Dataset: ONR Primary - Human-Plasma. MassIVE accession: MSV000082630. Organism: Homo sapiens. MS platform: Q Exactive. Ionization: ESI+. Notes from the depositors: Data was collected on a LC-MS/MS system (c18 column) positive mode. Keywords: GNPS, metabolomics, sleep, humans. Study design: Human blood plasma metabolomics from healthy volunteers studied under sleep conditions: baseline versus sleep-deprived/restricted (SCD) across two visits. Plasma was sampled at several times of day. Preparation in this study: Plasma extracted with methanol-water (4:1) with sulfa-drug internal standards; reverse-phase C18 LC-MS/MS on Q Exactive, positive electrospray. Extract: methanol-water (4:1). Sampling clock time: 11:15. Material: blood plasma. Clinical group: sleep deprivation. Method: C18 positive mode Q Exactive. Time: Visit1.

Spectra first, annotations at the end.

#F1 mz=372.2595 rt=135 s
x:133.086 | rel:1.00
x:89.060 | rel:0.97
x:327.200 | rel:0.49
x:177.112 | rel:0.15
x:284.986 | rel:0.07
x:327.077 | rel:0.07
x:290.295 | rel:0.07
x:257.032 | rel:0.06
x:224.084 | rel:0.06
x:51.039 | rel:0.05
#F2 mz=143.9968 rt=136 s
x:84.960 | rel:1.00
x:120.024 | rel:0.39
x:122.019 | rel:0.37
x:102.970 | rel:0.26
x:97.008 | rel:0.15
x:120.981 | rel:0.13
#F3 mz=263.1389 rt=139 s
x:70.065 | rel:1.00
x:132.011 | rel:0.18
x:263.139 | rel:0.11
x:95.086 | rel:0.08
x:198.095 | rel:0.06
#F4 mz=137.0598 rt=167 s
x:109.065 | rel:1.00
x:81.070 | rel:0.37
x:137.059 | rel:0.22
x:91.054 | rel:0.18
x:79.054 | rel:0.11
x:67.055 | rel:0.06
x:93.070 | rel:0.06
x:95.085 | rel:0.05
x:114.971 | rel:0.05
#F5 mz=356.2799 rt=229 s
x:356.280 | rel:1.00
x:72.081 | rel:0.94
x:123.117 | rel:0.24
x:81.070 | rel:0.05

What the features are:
F1 (372.2595): Likely formula C16H34O8 ([M+NH4]+, ion C16H38NO8+). Class: Organooxygen compounds.
Chance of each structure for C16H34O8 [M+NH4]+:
  CCOCCOCCOCCOCCOCCOCCOCCO (20%)
  other (80%)
Peak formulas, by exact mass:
  89.060: C4H9O2+
  133.086: C6H13O3+
  177.112: C8H17O4+
F2 (143.9968): Unknown.
F3 (263.1389): Likely formula C14H18N2O3 ([M+H]+, ion C14H19N2O3+).
Chance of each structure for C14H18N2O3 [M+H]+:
  Prolylyphenylalanine, O=C(O)C(Cc1ccccc1)NC(=O)C1CCCN1 (13%)
  other (87%)
Peak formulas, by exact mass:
  70.065: C4H8N+
  95.086: C7H11+
  263.139: precursor
F4 (137.0598): Composition C8H9O2+; not identified further.
Peak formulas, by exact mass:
  67.055: C5H7+
  79.054: C6H7+
  81.070: C6H9+
  91.054: C7H7+
  93.070: C7H9+
  109.065: C7H9O+
  137.059: precursor
F5 (356.2799): Likely formula C20H37NO4 ([M+H]+, ion C20H38NO4+). Class: Fatty Acyls.
Chance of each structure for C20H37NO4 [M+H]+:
  CN1C(C)(C)CC(OC(=O)CCCCCCCCC(=O)O)CC1(C)C (48%)
  CN1CCC(OC(=O)CCCCCCCCC(=O)O)C(C)(C)C1(C)C (10%)
  CN1CC(C)(C)C(OC(=O)CCCCCCCCC(=O)O)CC1(C)C (4%)
  other (38%)
Peak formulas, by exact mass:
  72.081: C4H10N+
  81.070: C6H9+
  123.117: C9H15+
  356.280: precursor
